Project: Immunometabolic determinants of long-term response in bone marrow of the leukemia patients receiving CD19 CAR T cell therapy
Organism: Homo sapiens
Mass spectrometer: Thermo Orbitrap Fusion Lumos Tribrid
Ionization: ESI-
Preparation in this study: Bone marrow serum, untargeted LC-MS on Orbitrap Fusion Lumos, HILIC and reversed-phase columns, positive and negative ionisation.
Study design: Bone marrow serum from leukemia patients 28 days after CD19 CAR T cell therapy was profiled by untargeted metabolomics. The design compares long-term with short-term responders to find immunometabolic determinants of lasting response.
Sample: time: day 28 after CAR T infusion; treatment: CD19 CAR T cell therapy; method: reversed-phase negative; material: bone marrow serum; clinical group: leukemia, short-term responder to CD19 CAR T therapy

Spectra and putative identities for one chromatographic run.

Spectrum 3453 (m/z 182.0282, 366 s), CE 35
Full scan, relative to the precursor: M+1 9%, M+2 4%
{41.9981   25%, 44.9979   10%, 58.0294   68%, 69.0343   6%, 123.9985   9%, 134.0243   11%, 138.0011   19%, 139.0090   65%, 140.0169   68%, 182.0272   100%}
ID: The ion is C8H8NO2S-. May be an in-source fragment. (p = 1.00).
Annotated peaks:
41.9981: CNO- (C7H8OS lost)
44.9979: CHO2- (C7H7NS lost)
58.0294: C2H4NO- (C6H4OS lost)
69.0343: C4H5O- (C4H3NOS lost)
123.9985: C6H4OS-•
134.0243: C7H4NO2- (CH4S lost)
138.0011: C6H4NOS- (C2H4O lost)
139.0090: C6H5NOS-•
140.0169: C6H6NOS- (C2H2O lost)
182.0272: C8H8NO2S- precursor

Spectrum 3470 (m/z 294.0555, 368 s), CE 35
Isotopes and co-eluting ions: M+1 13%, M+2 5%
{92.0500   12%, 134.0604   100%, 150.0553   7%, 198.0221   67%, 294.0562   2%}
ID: The ion is C12H12N3O4S-. (p = 1.00).
Annotated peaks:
92.0500: C6H6N-
134.0604: C8H8NO- (C4H4N2O3S lost)
150.0553: C8H8NO2- (C4H4N2O2S lost)
198.0221: C8H8NO3S- (C4H4N2O lost)
294.0562: C12H12N3O4S- precursor

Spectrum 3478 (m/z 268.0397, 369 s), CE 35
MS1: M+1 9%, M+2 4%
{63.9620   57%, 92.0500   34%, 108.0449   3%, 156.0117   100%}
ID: Ion C10H10N3O4S-, likely [M-H]- of C10H11N3O4S; structure open. Class: Benzene and substituted derivatives. (p = 0.99).
Ranked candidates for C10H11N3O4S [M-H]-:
5-Hydroxysulfamethoxazole, Nc1ccc(S(=O)(=O)Nc2cc(CO)on2)cc1 (12%)
other (88%)
Annotated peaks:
92.0500: C6H6N- (C4H4N2O4S lost)
156.0117: C6H6NO2S- (C4H4N2O2 lost)

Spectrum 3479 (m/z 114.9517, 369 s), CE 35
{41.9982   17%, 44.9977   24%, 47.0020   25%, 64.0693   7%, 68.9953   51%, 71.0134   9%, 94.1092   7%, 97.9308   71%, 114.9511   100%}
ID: Unassigned.

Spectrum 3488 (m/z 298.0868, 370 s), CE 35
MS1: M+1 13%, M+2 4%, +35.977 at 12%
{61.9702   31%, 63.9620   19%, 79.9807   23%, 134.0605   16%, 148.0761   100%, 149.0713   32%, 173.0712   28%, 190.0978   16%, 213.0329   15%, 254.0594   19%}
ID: Ion C12H16N3O4S-, likely [M-H]- of C12H17N3O4S; structure open. (p = 0.97).
Annotated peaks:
134.0605: C8H8NO- (C4H8N2O3S lost)
148.0761: C9H10NO- (C3H6N2O3S lost)
149.0713: C8H9N2O- (C4H7NO3S lost)
173.0712: C10H9N2O- (C2H7NO3S lost)
190.0978: C10H12N3O- (C2H4O3S lost)
213.0329: C8H9N2O3S- (C4H7NO lost)
254.0594: C10H12N3O3S- (C2H4O lost)

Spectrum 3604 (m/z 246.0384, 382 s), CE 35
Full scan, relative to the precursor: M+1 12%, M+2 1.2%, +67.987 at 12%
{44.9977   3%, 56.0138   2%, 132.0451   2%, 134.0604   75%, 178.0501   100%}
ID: Ion C10H9NNaO5-, likely [M-H+HCOONa]- of C9H9NO3; structure open. This ion alone may not settle the call. (p = 0.93).
Annotated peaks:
134.0604: C8H8NO- (C2HNaO4 lost)
178.0501: C9H8NO3- (CHNaO2 lost)

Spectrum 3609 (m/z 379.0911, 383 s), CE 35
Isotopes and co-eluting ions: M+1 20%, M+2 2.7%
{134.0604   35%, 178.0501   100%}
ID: Ion C18H14F3N2O4-, likely [M-H]- of C18H15F3N2O4; structure open. Class: Benzene and substituted derivatives. (p = 0.99).
Annotated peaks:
134.0604: C8H8NO-
178.0501: C9H8NO3-

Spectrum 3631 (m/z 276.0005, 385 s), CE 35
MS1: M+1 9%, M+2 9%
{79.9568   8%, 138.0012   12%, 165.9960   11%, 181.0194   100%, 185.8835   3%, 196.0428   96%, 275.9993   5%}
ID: Ion C9H10NO5S2-, likely [M-H]- of C9H11NO5S2; structure open. (p = 1.00).
Ranked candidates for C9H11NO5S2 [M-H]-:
3-(methylthio)acetaminophen sulfate, CSc1cc(NC(C)=O)ccc1OS(=O)(=O)O (53%)
other (47%)
Annotated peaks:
138.0012: C6H4NOS- (C3H6O4S lost)
165.9960: C7H4NO2S- (C2H6O3S lost)
181.0194: C8H7NO2S-•
196.0428: C9H10NO2S- (SO3 lost)
275.9993: C9H10NO5S2- precursor

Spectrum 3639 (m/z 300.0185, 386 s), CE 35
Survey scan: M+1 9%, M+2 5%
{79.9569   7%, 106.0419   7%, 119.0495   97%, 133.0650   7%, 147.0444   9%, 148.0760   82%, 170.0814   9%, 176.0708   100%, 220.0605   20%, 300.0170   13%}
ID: Ion C11H10NO7S-, likely [M-H]- of C11H11NO7S; structure open. (p = 0.96).
Ranked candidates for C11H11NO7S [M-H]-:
2-[[(E)-3-(3-sulfooxyphenyl)prop-2-enoyl]amino]acetic acid, O=C(O)CNC(=O)C=Cc1cccc(OS(=O)(=O)O)c1 (20%)
C=C(C(=O)NCC(=O)O)c1ccc(OS(=O)(=O)O)cc1 (in silico) (3%)
other (77%)
Annotated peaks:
119.0495: C8H7O- (C3H3NO6S lost)
133.0650: C9H9O- (C2HNO6S lost)
147.0444: C9H7O2- (C2H3NO5S lost)
148.0760: C9H10NO- (C2O6S lost)
176.0708: C10H10NO2- (CO5S lost)
220.0605: C11H10NO4- (SO3 lost)
300.0170: C11H10NO7S- precursor

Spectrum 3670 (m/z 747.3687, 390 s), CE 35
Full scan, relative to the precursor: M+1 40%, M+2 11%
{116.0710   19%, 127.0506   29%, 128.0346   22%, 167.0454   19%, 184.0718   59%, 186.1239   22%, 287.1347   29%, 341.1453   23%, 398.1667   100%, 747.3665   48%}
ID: Ion C34H51N8O11-, likely [M-H]- of C34H52N8O11; structure open. Class: Polypeptides. (p = 0.93).
Annotated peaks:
116.0710: C5H10NO2-
127.0506: C5H7N2O2-
128.0346: C5H6NO3-
167.0454: C7H7N2O3-
184.0718: C7H10N3O3-
186.1239: C8H16N3O2-
287.1347: C11H19N4O5-
398.1667: C16H24N5O7-
747.3665: C34H51N8O11- precursor

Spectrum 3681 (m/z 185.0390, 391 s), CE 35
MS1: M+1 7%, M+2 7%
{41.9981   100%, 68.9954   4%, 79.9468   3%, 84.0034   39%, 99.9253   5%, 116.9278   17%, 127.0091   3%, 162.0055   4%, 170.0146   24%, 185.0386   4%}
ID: Ion C7H9N2O2S-, likely [M-H]- of C7H10N2O2S; structure open. (p = 0.93).
Annotated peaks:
41.9981: CNO- (C6H9NOS lost)
170.0146: C6H6N2O2S-•
185.0386: C7H9N2O2S- precursor

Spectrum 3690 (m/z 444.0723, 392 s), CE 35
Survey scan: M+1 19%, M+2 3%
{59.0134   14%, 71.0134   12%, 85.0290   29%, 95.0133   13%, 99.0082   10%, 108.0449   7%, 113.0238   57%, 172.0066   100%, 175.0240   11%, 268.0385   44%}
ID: Ion C16H18N3O10S-, likely [M-H]- of C16H19N3O10S; structure open. (p = 0.92).
Annotated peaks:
59.0134: C2H3O2-
71.0134: C3H3O2-
85.0290: C4H5O2-
95.0133: C5H3O2-
99.0082: C4H3O3-
108.0449: C6H6NO-
113.0238: C5H5O3-
172.0066: C6H6NO3S-
175.0240: C6H7O6-
268.0385: C10H10N3O4S- (C6H8O6 lost)

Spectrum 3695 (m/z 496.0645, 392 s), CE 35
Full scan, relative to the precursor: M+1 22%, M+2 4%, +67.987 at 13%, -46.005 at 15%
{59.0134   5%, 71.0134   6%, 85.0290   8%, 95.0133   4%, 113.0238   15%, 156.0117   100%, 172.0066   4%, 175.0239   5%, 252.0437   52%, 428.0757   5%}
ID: The ion is C17H19N3NaO11S-. This ion alone may not settle the call. (p = 0.98).
Annotated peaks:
59.0134: C2H3O2-
71.0134: C3H3O2-
85.0290: C4H5O2-
95.0133: C5H3O2-
113.0238: C5H5O3-
156.0117: C6H6NO2S-
175.0239: C6H7O6-
428.0757: C16H18N3O9S- (CHNaO2 lost)

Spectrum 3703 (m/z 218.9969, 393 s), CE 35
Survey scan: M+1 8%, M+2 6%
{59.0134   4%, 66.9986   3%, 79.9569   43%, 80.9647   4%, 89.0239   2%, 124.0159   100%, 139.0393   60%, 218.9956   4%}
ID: Ion C7H7O6S-, likely [M-H]- of C7H8O6S; structure open. Class: Organic sulfuric acids and derivatives. (p = 1.00).
Ranked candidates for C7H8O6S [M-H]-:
(4-hydroxy-2-methoxyphenyl) hydrogen sulfate, COc1cc(O)ccc1OS(=O)(=O)O (15%)
COc1cc(OS(=O)(=O)O)ccc1O (in silico) (7%)
2-methylpyrogallol sulfate, COc1c(O)cccc1OS(=O)(=O)O (6%)
other (72%)
Annotated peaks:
124.0159: C6H4O3-•
139.0393: C7H7O3- (SO3 lost)
218.9956: C7H7O6S- precursor

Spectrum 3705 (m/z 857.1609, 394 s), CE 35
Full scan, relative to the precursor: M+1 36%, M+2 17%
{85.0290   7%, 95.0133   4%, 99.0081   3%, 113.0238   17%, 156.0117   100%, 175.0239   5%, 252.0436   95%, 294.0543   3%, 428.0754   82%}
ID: The ion is C32H37N6O18S2-. This ion alone may not settle the call. (p = 0.98).
Annotated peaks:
85.0290: C4H5O2-
113.0238: C5H5O3-
156.0117: C6H6NO2S-

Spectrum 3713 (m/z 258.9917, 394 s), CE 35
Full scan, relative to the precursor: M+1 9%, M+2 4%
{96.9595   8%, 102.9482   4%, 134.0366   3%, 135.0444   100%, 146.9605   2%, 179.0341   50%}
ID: Ion C9H7O7S-, likely [M-H]- of C9H8O7S; structure open. Class: Cinnamic acids and derivatives. (p = 0.99).
Ranked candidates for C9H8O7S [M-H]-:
caffeic acid 3-sulfate, O=C(O)C=Cc1ccc(O)c(OS(=O)(=O)O)c1 (12%)
Caffeic acid 4-O-sulfate, O=C(O)C=Cc1ccc(OS(=O)(=O)O)c(O)c1 (11%)
other (77%)
Annotated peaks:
96.9595: HO4S- (C9H6O3 lost)
135.0444: C8H7O2- (CO5S lost)
179.0341: C9H7O4- (SO3 lost)

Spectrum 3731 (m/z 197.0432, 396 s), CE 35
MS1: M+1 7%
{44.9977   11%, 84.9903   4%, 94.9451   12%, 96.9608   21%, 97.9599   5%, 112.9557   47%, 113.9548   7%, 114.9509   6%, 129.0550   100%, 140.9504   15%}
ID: The ion is C7H10NaO5-. This ion alone may not settle the call. (p = 0.90).
Annotated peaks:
44.9977: CHO2- (C6H9NaO3 lost)
84.9903: CH2NaO3- (C6H8O2 lost)
129.0550: C6H9O3- (CHNaO2 lost)

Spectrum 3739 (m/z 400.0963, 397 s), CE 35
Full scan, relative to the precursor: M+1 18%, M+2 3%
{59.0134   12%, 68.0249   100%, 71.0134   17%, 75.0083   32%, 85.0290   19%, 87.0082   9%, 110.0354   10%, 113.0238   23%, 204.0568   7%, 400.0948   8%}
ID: Ion C16H16F2N3O7-, likely [M-H]- of C16H17F2N3O7; structure open. Class: Organooxygen compounds. (p = 0.91).
Ranked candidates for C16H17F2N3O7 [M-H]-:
O=C(O)C1OC(OC(Cn2cncn2)c2ccc(F)cc2F)C(O)C(O)C1O (in silico) (22%)
other (78%)
Annotated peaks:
59.0134: C2H3O2-
71.0134: C3H3O2-
75.0083: C2H3O3-
85.0290: C4H5O2-
87.0082: C3H3O3-
110.0354: C4H4N3O-
113.0238: C5H5O3-
204.0568: C10H7FN3O- (C6H9FO6 lost)
400.0948: C16H16F2N3O7- precursor

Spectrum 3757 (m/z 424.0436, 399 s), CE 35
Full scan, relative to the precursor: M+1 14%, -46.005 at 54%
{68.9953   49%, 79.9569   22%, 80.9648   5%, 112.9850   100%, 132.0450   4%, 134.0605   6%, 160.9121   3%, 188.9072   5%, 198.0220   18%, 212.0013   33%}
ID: The ion is C14H13F3N3O7S-. Class: Benzene and substituted derivatives. This ion alone may not settle the call. (p = 0.98).
Annotated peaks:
68.9953: CF3-
80.9648: HO3S-
112.9850: C2F3O2-
134.0605: C8H8NO-
198.0220: C8H8NO3S-

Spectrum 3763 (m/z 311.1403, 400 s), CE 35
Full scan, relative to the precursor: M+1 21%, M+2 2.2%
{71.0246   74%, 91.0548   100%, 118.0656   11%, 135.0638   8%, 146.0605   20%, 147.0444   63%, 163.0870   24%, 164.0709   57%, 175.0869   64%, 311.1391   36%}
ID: The ion is C18H19N2O3-. Class: Carboxylic acids and derivatives. (p = 1.00).
Annotated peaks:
71.0246: C2H3N2O-
91.0548: C7H7-
118.0656: C8H8N- (C10H11NO3 lost)
146.0605: C9H8NO- (C9H11NO2 lost)
147.0444: C9H7O2- (C9H12N2O lost)
163.0870: C9H11N2O- (C9H8O2 lost)
164.0709: C9H10NO2- (C9H9NO lost)
175.0869: C10H11N2O- (C8H8O2 lost)
311.1391: C18H19N2O3- precursor

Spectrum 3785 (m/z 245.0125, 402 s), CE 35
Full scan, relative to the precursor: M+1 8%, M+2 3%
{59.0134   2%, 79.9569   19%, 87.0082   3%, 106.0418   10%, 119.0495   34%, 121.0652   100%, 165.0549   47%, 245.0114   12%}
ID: Putatively 3-(3-Hydroxyphenyl)propionic acid sulfate (C9H10O6S, [M-H]-): OS(=O)(=O)Oc1cccc(CCC(=O)O)c1. Class: Phenylpropanoids and polyketides / Phenylpropanoic acids.
Annotated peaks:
119.0495: C8H7O- (CH2O5S lost)
121.0652: C8H9O- (CO5S lost)
165.0549: C9H9O3- (piece *Oc1cccc(CCC(=O)O)c1)
245.0114: C9H9O6S- precursor

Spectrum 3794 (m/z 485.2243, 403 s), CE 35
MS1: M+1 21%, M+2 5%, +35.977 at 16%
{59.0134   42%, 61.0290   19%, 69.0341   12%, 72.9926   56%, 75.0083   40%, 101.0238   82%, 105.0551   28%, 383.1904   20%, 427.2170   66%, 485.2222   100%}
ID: Tentative composition C20H37O13-. (p = 0.61).
Annotated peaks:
59.0134: C2H3O2-
61.0290: C2H5O2-
69.0341: C4H5O-
72.9926: C2HO3-
75.0083: C2H3O3-
101.0238: C4H5O3-
105.0551: C4H9O3-
383.1904: C16H31O10- (C4H6O3 lost)
427.2170: C18H35O11- (C2H2O2 lost)
485.2222: C20H37O13- precursor

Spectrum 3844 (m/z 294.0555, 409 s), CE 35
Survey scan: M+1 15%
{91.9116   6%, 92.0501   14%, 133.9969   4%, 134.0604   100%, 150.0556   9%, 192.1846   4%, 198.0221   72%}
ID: The ion is C12H12N3O4S-. Class: Benzene and substituted derivatives. May be an in-source fragment. (p = 1.00).
Annotated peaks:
92.0501: C6H6N-
134.0604: C8H8NO- (C4H4N2O3S lost)
150.0556: C8H8NO2- (C4H4N2O2S lost)
198.0221: C8H8NO3S- (C4H4N2O lost)

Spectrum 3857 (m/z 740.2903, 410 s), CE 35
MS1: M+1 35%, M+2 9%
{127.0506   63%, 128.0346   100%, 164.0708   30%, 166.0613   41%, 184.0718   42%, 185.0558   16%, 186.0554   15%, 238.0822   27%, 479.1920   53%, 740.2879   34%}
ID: Ion C34H42N7O12-, likely [M-H]- of C34H43N7O12; structure open. (p = 0.90).
Ranked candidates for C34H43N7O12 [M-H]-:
NC(=O)CC(N)C(=O)NC(CCC(=O)O)C(=O)NC(CCC(=O)O)C(=O)NCC(=O)NC(Cc1ccccc1)C(=O)NC(Cc1ccccc1)C(=O)O (43%)
other (57%)
Annotated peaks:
127.0506: C5H7N2O2-
128.0346: C5H6NO3-
164.0708: C9H10NO2-
166.0613: C7H8N3O2-
184.0718: C7H10N3O3-
185.0558: C7H9N2O4-
186.0554: C11H8NO2-
238.0822: C10H12N3O4-
740.2879: C34H42N7O12- precursor

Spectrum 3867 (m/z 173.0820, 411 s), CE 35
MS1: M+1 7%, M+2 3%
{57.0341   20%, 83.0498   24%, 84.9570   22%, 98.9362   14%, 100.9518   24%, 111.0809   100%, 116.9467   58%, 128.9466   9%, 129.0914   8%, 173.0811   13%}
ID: Ion C8H13O4-, likely [M-H]- of C8H14O4; structure open. Class: Fatty Acyls. (p = 0.98).
Ranked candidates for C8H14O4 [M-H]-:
Suberic acid, O=C(O)CCCCCCC(=O)O (46%)
other (54%)
Annotated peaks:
57.0341: C3H5O- (C5H8O3 lost)
83.0498: C5H7O- (C3H6O3 lost)
111.0809: C7H11O- (CH2O3 lost)
129.0914: C7H13O2- (CO2 lost)
173.0811: C8H13O4- precursor

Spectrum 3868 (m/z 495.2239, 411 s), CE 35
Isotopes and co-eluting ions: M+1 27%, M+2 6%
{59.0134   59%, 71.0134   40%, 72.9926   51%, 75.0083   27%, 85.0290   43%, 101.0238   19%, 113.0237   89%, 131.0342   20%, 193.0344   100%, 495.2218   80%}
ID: Ion C25H35O10-, likely [M-H]- of C25H36O10; structure open. (p = 0.99).
Annotated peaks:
59.0134: C2H3O2-
71.0134: C3H3O2-
72.9926: C2HO3-
75.0083: C2H3O3-
85.0290: C4H5O2-
101.0238: C4H5O3-
113.0237: C5H5O3-
131.0342: C5H7O4-
193.0344: C6H9O7-
495.2218: C25H35O10- precursor

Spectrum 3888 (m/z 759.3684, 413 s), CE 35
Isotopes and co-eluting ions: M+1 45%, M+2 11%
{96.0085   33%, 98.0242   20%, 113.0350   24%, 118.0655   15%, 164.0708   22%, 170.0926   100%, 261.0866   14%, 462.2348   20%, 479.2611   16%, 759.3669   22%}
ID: Ion C35H51N8O11-, likely [M-H]- of C35H52N8O11; structure open. Class: Carboxylic acids and derivatives. (p = 0.92).
Annotated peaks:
96.0085: C4H2NO2-
98.0242: C4H4NO2-
113.0350: C4H5N2O2-
118.0655: C8H8N-
164.0708: C9H10NO2-
170.0926: C7H12N3O2-
261.0866: C13H13N2O4-
759.3669: C35H51N8O11- precursor

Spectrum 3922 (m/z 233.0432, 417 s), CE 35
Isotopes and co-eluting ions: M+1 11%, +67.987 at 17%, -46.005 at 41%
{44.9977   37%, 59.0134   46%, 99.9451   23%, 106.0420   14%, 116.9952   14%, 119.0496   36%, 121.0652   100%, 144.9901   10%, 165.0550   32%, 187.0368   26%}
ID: The ion is C10H10NaO5-. This ion alone may not settle the call. (p = 0.98).
Annotated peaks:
44.9977: CHO2- (C9H9NaO3 lost)
59.0134: C2H3O2- (C8H7NaO3 lost)
106.0420: C7H6O-•
119.0496: C8H7O- (C2H3NaO4 lost)
121.0652: C8H9O- (C2HNaO4 lost)
165.0550: C9H9O3- (CHNaO2 lost)
187.0368: C9H8NaO3- (CH2O2 lost)

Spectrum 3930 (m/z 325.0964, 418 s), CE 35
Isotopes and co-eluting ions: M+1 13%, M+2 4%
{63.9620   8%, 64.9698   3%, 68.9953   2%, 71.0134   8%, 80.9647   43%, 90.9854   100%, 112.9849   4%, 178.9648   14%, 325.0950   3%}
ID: Ion C12H21O8S-, likely [M-H]- of C12H22O8S; structure open. (p = 0.99).
Annotated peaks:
71.0134: C3H3O2-
80.9647: HO3S-
90.9854: C2H3O2S-
178.9648: C4H3O6S- (C8H18O2 lost)
325.0950: C12H21O8S- precursor

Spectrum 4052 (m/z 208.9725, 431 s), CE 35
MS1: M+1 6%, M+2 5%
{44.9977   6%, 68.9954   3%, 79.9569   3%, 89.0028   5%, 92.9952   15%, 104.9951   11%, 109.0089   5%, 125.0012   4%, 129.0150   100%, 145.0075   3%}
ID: Ion C6H3F2O4S-, likely [M-H]- of C6H4F2O4S; structure open. Class: Organic sulfuric acids and derivatives. (p = 0.98).
Ranked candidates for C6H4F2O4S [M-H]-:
(2,6-difluorophenyl) hydrogen sulfate, O=S(=O)(O)Oc1c(F)cccc1F (11%)
(2,4-difluorophenyl) hydrogen sulfate, O=S(=O)(O)Oc1ccc(F)cc1F (7%)
other (82%)
Annotated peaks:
44.9977: CHO2- (C5H2F2O2S lost)
129.0150: C6H3F2O- (SO3 lost)

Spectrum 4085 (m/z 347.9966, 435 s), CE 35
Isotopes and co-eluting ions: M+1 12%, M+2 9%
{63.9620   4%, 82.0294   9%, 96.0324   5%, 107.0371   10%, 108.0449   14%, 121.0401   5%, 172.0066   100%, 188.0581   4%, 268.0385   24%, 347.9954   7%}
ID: Formula C10H11N3O7S2 ([M-H]-), rings plus double bonds: 7. No structure assigned.
Annotated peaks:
82.0294: C4H4NO-
107.0371: C6H5NO-•
108.0449: C6H6NO-
121.0401: C6H5N2O-
172.0066: C6H6NO3S- (C4H4N2O4S lost)
268.0385: C10H10N3O4S- (SO3 lost)
347.9954: C10H10N3O7S2- precursor

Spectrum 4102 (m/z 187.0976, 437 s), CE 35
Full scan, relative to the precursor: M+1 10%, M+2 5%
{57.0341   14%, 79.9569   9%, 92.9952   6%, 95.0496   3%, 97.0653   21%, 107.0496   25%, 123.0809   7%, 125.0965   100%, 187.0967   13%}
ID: Ion C9H15O4-, likely [M-H]- of C9H16O4; structure open. (p = 0.98).
Ranked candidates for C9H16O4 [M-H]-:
Azelaic acid, O=C(O)CCCCCCCC(=O)O (36%)
3-ethylheptanedioic acid, CCC(CCCC(=O)O)CC(=O)O (12%)
3,4-dimethylheptanedioic acid, CC(CCC(=O)O)C(C)CC(=O)O (10%)
other (42%)
Annotated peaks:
57.0341: C3H5O- (C6H10O3 lost)
97.0653: C6H9O- (C3H6O3 lost)
107.0496: C7H7O- (C2H8O3 lost)
123.0809: C8H11O- (CH2O2 + H2O lost)
125.0965: C8H13O- (CH2O3 lost)
187.0967: C9H15O4- precursor

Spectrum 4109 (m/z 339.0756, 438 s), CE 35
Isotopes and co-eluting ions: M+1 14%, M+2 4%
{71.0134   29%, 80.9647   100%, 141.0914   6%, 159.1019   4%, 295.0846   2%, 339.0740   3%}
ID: Ion C12H19O9S-, likely [M-H]- of C12H20O9S; structure open. Class: Fatty Acyls. (p = 1.00).
Annotated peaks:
71.0134: C3H3O2-
80.9647: HO3S-
141.0914: C8H13O2- (C4H6O7S lost)
339.0740: C12H19O9S- precursor

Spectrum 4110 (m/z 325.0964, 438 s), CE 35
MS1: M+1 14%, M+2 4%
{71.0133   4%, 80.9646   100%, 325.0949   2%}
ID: Ion C12H21O8S-, likely [M-H]- of C12H22O8S; structure open. Class: Fatty Acyls. (p = 1.00).
Annotated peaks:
71.0133: C3H3O2-
80.9646: HO3S-
325.0949: C12H21O8S- precursor

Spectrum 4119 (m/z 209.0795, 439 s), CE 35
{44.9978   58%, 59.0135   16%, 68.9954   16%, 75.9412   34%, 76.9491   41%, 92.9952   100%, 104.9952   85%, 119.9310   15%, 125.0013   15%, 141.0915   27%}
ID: The ion is C9H14NaO4-. This ion alone may not settle the call. (p = 0.98).
Annotated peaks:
44.9978: CHO2- (C8H13NaO2 lost)
59.0135: C2H3O2- (C7H11NaO2 lost)
68.9954: CH2NaO2- (C8H12O2 lost)
92.9952: C3H2NaO2- (C6H12O2 lost)
104.9952: C4H2NaO2- (C5H12O2 lost)
141.0915: C8H13O2- (CHNaO2 lost)

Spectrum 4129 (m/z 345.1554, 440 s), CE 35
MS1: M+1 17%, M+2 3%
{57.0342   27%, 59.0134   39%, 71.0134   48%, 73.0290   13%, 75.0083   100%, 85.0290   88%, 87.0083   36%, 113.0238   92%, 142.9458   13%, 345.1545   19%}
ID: The ion is C16H25O8-. (p = 1.00).
Annotated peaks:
57.0342: C3H5O-
59.0134: C2H3O2-
71.0134: C3H3O2-
73.0290: C3H5O2-
75.0083: C2H3O3-
85.0290: C4H5O2-
87.0083: C3H3O3-
113.0238: C5H5O3-
345.1545: C16H25O8- precursor

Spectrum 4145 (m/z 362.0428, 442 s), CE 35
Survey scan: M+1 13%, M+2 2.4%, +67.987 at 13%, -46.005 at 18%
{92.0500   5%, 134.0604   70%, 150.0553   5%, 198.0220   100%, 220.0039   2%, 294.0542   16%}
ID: The ion is C13H13N3NaO6S-. Class: Benzene and substituted derivatives. This ion alone may not settle the call. (p = 0.98).
Annotated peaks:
92.0500: C6H6N-
134.0604: C8H8NO-
150.0553: C8H8NO2-
198.0220: C8H8NO3S- (C5H5N2NaO3 lost)
294.0542: C12H12N3O4S- (CHNaO2 lost)

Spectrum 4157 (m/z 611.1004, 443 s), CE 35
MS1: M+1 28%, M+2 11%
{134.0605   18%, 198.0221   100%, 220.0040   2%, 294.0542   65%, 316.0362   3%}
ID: The ion is C24H24N6NaO8S2-. This ion alone may not settle the call. (p = 0.96).
Annotated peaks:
134.0605: C8H8NO-
198.0221: C8H8NO3S-
